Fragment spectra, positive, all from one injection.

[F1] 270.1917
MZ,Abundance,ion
98.0590,13,C5H8NO+
113.1063,5,C6H13N2+
138.1258,10,C9H16N+
141.0998,6,
166.1212,12,C10H16NO+
183.1484,61,C10H19N2O+
184.1499,7,
211.1433,100,C11H19N2O2+
212.1471,14,
253.1662,5,C12H21N4O2+
270.1911,17,C12H24N5O2+ precursor
-> Ion C12H24N5O2+, likely [M+H]+ of C12H23N5O2; structure open. Estimated probability 0.96. Elutes at 0.9 min.
Possible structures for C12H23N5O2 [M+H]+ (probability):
  cyclo(L-Leu-Arg), CC(C)CC1NC(=O)C(CCCNC(=N)N)NC1=O 0.44
  CCC(C)C1NC(=O)C(CCCNC(=N)N)NC1=O (in silico) 0.07
  none of these 0.49

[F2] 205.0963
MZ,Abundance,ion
115.0556,12,
116.0608,8,
117.0594,14,
118.0640,85,C8H8N+
130.0642,15,C9H8N+
132.0796,28,C9H10N+
142.0627,26,C10H8N+
143.0722,52,
144.0774,51,
146.0591,100,C9H8NO+
147.0589,16,
159.0889,12,
170.0573,15,
188.0706,26,C11H10NO2+
-> Level 3: C11H12N2O2 | [M+H]+ | Tryptophan or isomer | NC(Cc1c[nH]c2ccccc12)C(=O)O. Elutes at 0.9 min.

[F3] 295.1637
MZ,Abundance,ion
101.0163,6,
107.0523,5,
111.0933,6,
118.0652,6,C8H8N+
119.0490,11,C8H7O+
120.0771,40,
123.0444,8,C7H7O2+
136.0740,100,C8H10NO+
137.0757,12,
165.0583,22,
166.0856,5,C9H12NO2+
182.0805,9,C9H12NO3+
186.0957,7,
221.1697,8,
-> Ion C15H23N2O4+, likely [M+H]+ of C15H22N2O4; structure open. Likely class: Carboxylic acids and derivatives. Estimated probability 0.98. Elutes at 1.4 min.

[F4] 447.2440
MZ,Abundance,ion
102.0513,11,
159.0770,15,
173.1299,10,C13H17+
183.1069,8,C4H15N4O4+
187.1080,10,C8H15N2O3+
197.1273,28,C10H17N2O2+
201.1222,100,C9H17N2O3+
215.1382,22,C10H19N2O3+
216.1453,8,
219.1342,29,C9H19N2O4+
225.1253,10,C16H17O+
229.1186,78,C10H17N2O4+
230.1214,10,
243.1332,8,C11H19N2O4+
-> Ion C19H35N4O8+, likely [M+H]+ of C19H34N4O8; structure open. Likely class: Polypeptides. Estimated probability 0.93. Elutes at 1.4 min.
Possible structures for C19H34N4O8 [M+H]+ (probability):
  CC(C)CC(NC(=O)C(CCC(=O)O)NC(=O)C(N)C(C)C)C(=O)NC(CO)C(=O)O (in silico) 0.12
  CCC(C)C(NC(=O)C(CCC(=O)O)NC(=O)C(N)C(C)C)C(=O)NC(CO)C(=O)O (in silico) 0.05
  none of these 0.83

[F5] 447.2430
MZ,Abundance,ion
102.0549,25,C4H8NO2+
131.0811,9,C5H11N2O2+
159.0783,13,
187.0675,8,
187.1101,8,C13H15O+
189.0800,8,
197.1293,32,
201.1227,100,C9H17N2O3+
202.1250,14,
215.1385,36,C10H19N2O3+
219.1352,33,
229.1175,97,C10H17N2O4+
230.1212,11,
243.1351,8,
-> Ion C19H35N4O8+, likely [M+H]+ of C19H34N4O8; structure open. Estimated probability 0.93. Elutes at 1.5 min.
Possible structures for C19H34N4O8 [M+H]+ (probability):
  CC(C)CC(NC(=O)C(CCC(=O)O)NC(=O)C(N)C(C)C)C(=O)NC(CO)C(=O)O (in silico) 0.12
  CCC(C)C(NC(=O)C(CCC(=O)O)NC(=O)C(N)C(C)C)C(=O)NC(CO)C(=O)O (in silico) 0.05
  none of these 0.83

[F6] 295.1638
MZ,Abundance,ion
95.0593,4,C5H7N2+
101.0200,5,
119.0488,18,C8H7O+
120.0486,5,
120.0800,23,C8H10N+
123.0421,7,C7H7O2+
131.0510,4,
136.0746,100,C8H10NO+
137.0796,16,
165.0594,12,
166.0586,4,
166.0835,4,
186.0887,8,C12H12NO+
221.1636,7,C13H21N2O+
-> Ion C15H23N2O4+, likely [M+H]+ of C15H22N2O4; structure open. Likely class: Carboxylic acids and derivatives. Estimated probability 0.98. Elutes at 1.5 min.

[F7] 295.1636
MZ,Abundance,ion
103.0524,4,
119.0460,21,
120.0784,39,
121.0810,4,
123.0454,4,
131.0411,4,
136.0410,7,
136.0741,100,C8H10NO+
137.0757,20,
165.0550,7,C9H9O3+
166.0491,5,C8H8NO3+
182.0815,4,
186.0875,5,
221.1610,9,
-> Ion C15H23N2O4+, likely [M+H]+ of C15H22N2O4; structure open. Estimated probability 0.98. Elutes at 1.5 min.

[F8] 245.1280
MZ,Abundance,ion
98.0554,10,
120.0792,73,C8H10N+
130.0863,11,C6H12NO2+
133.0687,10,
153.0680,18,C12H9+
154.0722,100,
154.1629,15,
155.0807,14,C7H11N2O2+
161.0720,11,
172.1035,21,
175.1205,11,C11H15N2+
185.1125,11,
217.1286,20,
245.1265,17,C14H17N2O2+ precursor
-> The ion is C14H17N2O2+. Estimated probability 0.97. Elutes at 3.0 min.
Possible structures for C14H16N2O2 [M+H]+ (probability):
  cyclo(L-Phe-D-Pro), O=C1NC(Cc2ccccc2)C(=O)N2CCCC12 0.28
  none of these 0.72

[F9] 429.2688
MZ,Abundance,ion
128.1059,4,
132.1002,3,
173.1277,40,C8H17N2O2+
183.1475,3,
201.1216,5,C9H17N2O3+
229.1537,100,C11H21N2O3+
230.1574,12,
255.0684,4,
-> Ion C20H37N4O6+, likely [M+H]+ of C20H36N4O6; structure open. Estimated probability 0.98. Elutes at 3.2 min.
Possible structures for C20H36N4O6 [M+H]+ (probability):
  CCC(C)C(NC(=O)C1CCCN1C(=O)C(NC(=O)C(N)C(C)O)C(C)C)C(=O)O (in silico) 0.07
  CC(C)CC(NC(=O)C1CCCN1C(=O)C(NC(=O)C(N)C(C)O)C(C)C)C(=O)O (in silico) 0.06
  none of these 0.87

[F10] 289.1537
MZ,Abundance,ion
130.0633,39,C9H8N+
132.0433,18,C8H6NO+
144.0989,10,
146.0582,8,C9H8NO+
146.0935,9,
158.0596,100,C10H8NO+
159.0640,16,
160.0736,28,C10H10NO+
175.0831,9,
192.1017,12,C11H14NO2+
243.1159,26,
243.1484,54,C15H19N2O+
244.1555,8,
289.1533,22,C16H21N2O3+ precursor
-> Ion C16H21N2O3+, likely [M+H]+ of C16H20N2O3; structure open. Estimated probability 0.94. Elutes at 3.2 min.
Possible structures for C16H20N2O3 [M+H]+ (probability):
  CC(C)CC1NC(C(=O)O)CC12C(=O)Nc1ccccc12 (in silico) 0.18
  none of these 0.82

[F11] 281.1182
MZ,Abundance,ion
105.0664,11,
107.0447,7,
108.0528,6,
120.0757,11,
133.0626,100,C9H9O+
134.0651,7,
185.0727,8,
217.0978,6,C17H13+
221.0954,8,C16H13O+
234.1571,6,
235.1070,11,
245.0955,18,C18H13O+
248.0762,12,
263.1072,17,C18H15O2+
-> The ion is C18H17O3+. Estimated probability 0.95. Elutes at 3.6 min.
Possible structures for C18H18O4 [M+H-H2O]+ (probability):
  Enterolactone, O=C1OCC(Cc2cccc(O)c2)C1Cc1cccc(O)c1 0.28
  none of these 0.72

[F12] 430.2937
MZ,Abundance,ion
147.1174,71,C11H15+
157.0991,56,C12H13+
158.0805,58,C7H12NO3+
183.1174,51,C14H15+
197.1330,54,C15H17+
199.1483,85,C15H19+
209.1322,85,C16H17+
211.1482,70,C16H19+
213.1600,52,
225.1650,60,
227.1418,82,C16H19O+
335.2333,100,C24H31O+
337.2551,76,
353.2465,55,C24H33O2+
-> The ion is C26H40NO4+. Likely class: Steroids and steroid derivatives. Estimated probability 0.99. Elutes at 4.4 min.

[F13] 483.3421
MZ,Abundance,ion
158.0806,12,C7H12NO3+ (piece *C(C)CCC(=O)NCC(=O)O)
199.1474,9,C15H19+
209.1320,15,C16H17+
211.1475,6,C16H19+
213.1631,12,C16H21+
227.1427,18,C16H19O+
227.1794,9,C17H23+
319.2401,26,C24H31+
320.2439,7,
337.2509,59,C24H33O+
338.2540,15,
412.2820,100,C26H38NO3+
413.2859,28,
430.2940,15,C26H40NO4+
-> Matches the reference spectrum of glycocholic acid. Formula C26H43NO6, ion [M+NH4]+, structure CC(CCC(=O)NCC(=O)O)C1CCC2C3C(O)CC4CC(O)CCC4(C)C3CC(O)C12C. Elutes at 4.7 min.

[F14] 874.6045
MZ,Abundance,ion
319.2420,5,C24H31+
337.2516,21,C24H33O+
338.2554,6,
412.2832,100,C26H38NO3+
413.2865,28,
414.2912,6,
430.2938,53,C26H40NO4+
431.2975,15,
432.3028,4,
448.3040,16,C26H42NO5+
449.3076,5,
466.3122,16,C26H44NO6+
467.3199,6,C23H47O9+
-> The ion is C50H84NO11+. This ion alone may not settle the call. Estimated probability 0.92. Elutes at 5.0 min.

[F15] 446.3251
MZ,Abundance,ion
159.1145,48,C12H15+
161.1322,47,C12H17+
187.1476,41,C14H19+
199.1477,57,C15H19+
201.1639,54,C15H21+
211.1481,62,C16H19+
213.1619,60,C16H21+
215.1785,68,C16H23+
227.1772,43,C17H23+
321.2549,84,C24H33+
337.2529,46,C24H33O+
339.2661,100,C24H35O+
412.2867,47,
414.2990,61,C26H40NO3+
-> The ion is C27H44NO4+. Estimated probability 1.00. Elutes at 5.4 min.

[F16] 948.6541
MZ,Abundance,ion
412.2827,67,C26H38NO3+
413.2861,21,
428.3145,58,C27H42NO3+
429.3174,25,
430.2945,64,C26H40NO4+
431.2975,20,
446.3241,24,C27H44NO4+
448.3043,34,C26H42NO5+
464.3355,27,C27H46NO5+
466.3145,76,
467.3177,21,
486.3172,100,
487.3207,29,
488.3010,16,
-> The ion is C52H90N3O12+. This ion alone may not settle the call. Estimated probability 0.91. Elutes at 5.5 min.

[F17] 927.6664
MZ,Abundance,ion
321.2558,3,
339.2658,10,C24H35O+
412.2834,8,C26H38NO3+
414.2979,3,
428.3137,100,C27H42NO3+
429.3170,28,
430.2999,6,
446.3235,25,C27H44NO4+
447.3277,7,
464.3346,16,C27H46NO5+
465.3394,4,
-> The ion is C54H91N2O10+. Likely class: Steroids and steroid derivatives. Estimated probability 0.99. Elutes at 5.5 min.
Possible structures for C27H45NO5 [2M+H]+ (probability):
  COC(=O)CNC(=O)CCC(C)C1CCC2C3C(O)CC4CC(O)CCC4(C)C3CCC12C 0.13
  Sarcoursodeoxycholic acid, CC(CCC(=O)N(C)CC(=O)O)C1CCC2C3C(O)CC4CC(O)CCC4(C)C3CCC12C 0.10
  Ala-HDCA, CC(NC(=O)CCC(C)C1CCC2C3CC(O)C4CC(O)CCC4(C)C3CCC12C)C(=O)O (in silico) 0.07
  Alanine conjugated chenodeoxycholic acid, CC(NC(=O)CCC(C)C1CCC2C3C(O)CC4CC(O)CCC4(C)C3CCC12C)C(=O)O 0.05
  none of these 0.65

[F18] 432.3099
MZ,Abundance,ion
157.0989,56,C12H13+
159.1160,65,C12H15+
185.1309,65,C14H17+
199.1461,84,C15H19+
201.1612,57,C15H21+
209.1292,58,C16H17+
213.1628,88,C16H21+
215.1786,57,C16H23+
227.1449,54,
229.1597,55,
321.2576,76,C24H33+
337.2506,84,C24H33O+
339.2679,84,C24H35O+
414.3010,100,C26H40NO3+
-> The ion is C26H42NO4+. Estimated probability 1.00. Elutes at 5.6 min.

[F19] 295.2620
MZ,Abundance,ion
95.0845,65,C7H11+
105.0696,37,C8H9+
107.0858,29,C8H11+
109.0993,100,C8H13+
119.0836,60,C9H11+
121.1002,46,C9H13+
133.1020,35,
147.1171,43,C11H15+
149.1297,25,
161.1330,35,
175.1493,30,
245.2209,27,
256.2621,28,
263.2385,23,
-> The ion is C19H35O2+. Estimated probability 0.99. Elutes at 7.0 min.

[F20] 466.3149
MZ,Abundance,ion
147.1172,24,C11H15+
158.0827,33,
199.1470,27,C15H19+
209.1289,48,
213.1633,62,C16H21+
227.1421,51,C16H19O+
227.1781,26,
241.1558,22,C17H21O+
319.2381,61,C24H31+
320.2402,23,
337.2526,100,C24H33O+
354.3395,23,
412.2805,88,C26H38NO3+
413.2861,25,
-> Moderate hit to glycocholic acid, CC(CCC(=O)NCC(=O)O)C1CCC2C3C(O)CC4CC(O)CCC4(C)C3CC(O)C12C; C26H43NO6 as [M+H]+. The formula is firmer than the structure. The isomer glycohyocholic acid (CC(CCC(=O)NCC(=O)O)C1CCC2C3C(O)C(O)C4CC(O)CCC4(C)C3CCC12C) fits about as well. Elutes at 8.0 min.

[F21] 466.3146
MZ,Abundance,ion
145.1016,18,C11H13+
158.0789,35,C7H12NO3+
185.1334,21,
199.1477,32,C15H19+
209.1318,53,C16H17+
213.1624,39,C16H21+
227.1450,55,
227.1786,25,C17H23+
319.2408,66,C24H31+
320.2521,18,
337.2499,100,C24H33O+
338.2505,38,
412.2818,100,C26H38NO3+
413.2844,35,
-> Tentative: glycocholic acid (C26H43NO6, [M+H]+), CC(CCC(=O)NCC(=O)O)C1CCC2C3C(O)CC4CC(O)CCC4(C)C3CC(O)C12C, or a close isomer. Elutes at 8.0 min.

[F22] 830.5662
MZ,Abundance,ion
146.9809,75,C2H5NaO4P+
184.0727,100,
185.0781,4,
341.3060,4,
625.5201,18,
626.5163,10,
645.4875,4,
647.4987,92,
648.5025,46,
649.5123,13,
771.4889,44,C43H73NaO8P+
772.4954,26,
773.5037,9,C43H75NaO8P+
830.5684,41,C46H82NNaO8P+ precursor
-> The ion is C46H82NNaO8P+. Estimated probability 0.94. Elutes at 8.1 min.

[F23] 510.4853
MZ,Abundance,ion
107.0868,4,
224.2151,4,
224.2352,9,C15H30N+
236.2349,100,C16H30N+
237.2413,15,
250.2546,7,
252.2677,9,C17H34N+
254.2398,11,
255.2519,4,
264.2692,66,C18H34N+
265.2696,16,
282.2801,12,C18H36NO+
283.2795,4,
-> Cer 32:1;O2, C32H63NO3, [M+H]+; ceramide by its class-specific fragments. Elutes at 9.0 min.

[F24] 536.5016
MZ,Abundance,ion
236.2367,10,C16H30N+
250.2531,15,C17H32N+
252.2667,10,C17H34N+
253.2721,4,
262.2516,100,C18H32N+
263.2540,22,
264.2665,86,C18H34N+
265.2733,21,
280.2621,14,C18H34NO+
282.2824,7,
283.2701,3,
-> Lipid Cer 34:2;O2 (C34H65NO3, [M+H]+); chains and positions are not fixed. Estimated probability 0.95. Elutes at 9.1 min.

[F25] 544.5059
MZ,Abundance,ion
250.2499,4,
252.2536,10,
252.2736,9,
253.2738,4,
262.2520,52,C18H32N+
263.2532,9,
264.1837,5,
264.2681,100,C18H34N+
265.2705,19,
266.2744,4,
280.2557,6,
282.2778,19,C18H36NO+
283.2820,5,
542.5003,4,
-> Level 3: Cer 36:3;O2 | C36H67NO3 | [M+H-H2O]+. Elutes at 9.1 min.

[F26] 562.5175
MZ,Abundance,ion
252.2661,13,C17H34N+
262.2498,20,C18H32N+
263.2518,5,
264.2664,100,C18H34N+
265.2702,18,
280.2628,4,C18H34NO+
282.2790,14,C18H36NO+
283.2787,3,
-> Level 3: Cer 18:1;O2/18:2 | C36H67NO3 | [M+H]+. Elutes at 9.2 min.

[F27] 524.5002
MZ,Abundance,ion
238.2514,21,C16H32N+
242.2509,4,
250.1687,4,
250.2509,100,C17H32N+
251.2555,16,
252.2696,6,
264.2675,25,C18H34N+
265.2735,5,
268.2590,13,
506.4780,5,
-> Ion C33H66NO3+, likely [M+H]+ of C33H65NO3; structure open. Estimated probability 0.99. Elutes at 9.2 min.

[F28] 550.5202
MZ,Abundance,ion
238.2507,9,C16H32N+
250.1652,3,
250.2520,100,C17H32N+
251.2537,20,
252.2650,5,C17H34N+
262.2498,10,C18H32N+
263.2557,7,
264.2651,27,C18H34N+
265.2688,7,
268.2582,11,
278.2805,9,C19H36N+
282.2617,5,
296.2784,4,
548.4755,4,
-> Ion C35H68NO3+, likely [M+H]+ of C35H67NO3; structure open. Estimated probability 0.92. Elutes at 9.3 min.

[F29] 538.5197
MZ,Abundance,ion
252.2655,11,C17H34N+
264.2667,100,C18H34N+
265.2701,20,
278.2811,4,
282.2779,17,C18H36NO+
-> [M+H]+ of Cer 18:1;O2/16:0, C34H67NO3 (rule-based lipid annotation). Elutes at 9.3 min.

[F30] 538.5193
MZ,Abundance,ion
252.2673,13,C17H34N+
264.2664,100,C18H34N+
265.2692,19,
282.2758,15,C18H36NO+
-> Level 3: Cer 18:1;O2/16:0 | C34H67NO3 | [M+H]+. Elutes at 9.4 min.

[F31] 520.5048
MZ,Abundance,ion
252.2684,13,C17H34N+
264.2669,100,C18H34N+
265.2690,18,
282.2780,10,C18H36NO+
-> The ion is C34H66NO2+. Likely class: Sphingolipids. Estimated probability 1.00. Elutes at 9.4 min.

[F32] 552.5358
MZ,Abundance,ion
264.2694,14,C18H34N+
266.2799,12,
278.2114,3,
278.2816,100,C19H36N+
279.2858,20,
296.2915,13,C19H38NO+
552.5441,11,
-> Ion C35H70NO3+, likely [M+H]+ of C35H69NO3; structure open. Estimated probability 1.00. Elutes at 9.6 min.

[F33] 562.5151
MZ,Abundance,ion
252.2469,2,
252.2735,3,
262.2505,5,C18H32N+
264.2667,30,C18H34N+
265.2699,5,
278.2903,2,
282.2773,8,C18H36NO+
283.2841,1,
494.2796,5,
559.4614,3,
560.3327,2,
560.3962,3,
560.5015,45,
562.5127,100,C36H68NO3+ precursor
-> Cer 18:1;O2/18:2, C36H67NO3, [M+H]+; ceramide by its class-specific fragments. Elutes at 9.6 min.

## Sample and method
Source given for the study: animalia
MS platform: maXis
Preparation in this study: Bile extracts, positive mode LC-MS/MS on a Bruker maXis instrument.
Material: bile
Method: positive mode LC-MS/MS, maXis
Data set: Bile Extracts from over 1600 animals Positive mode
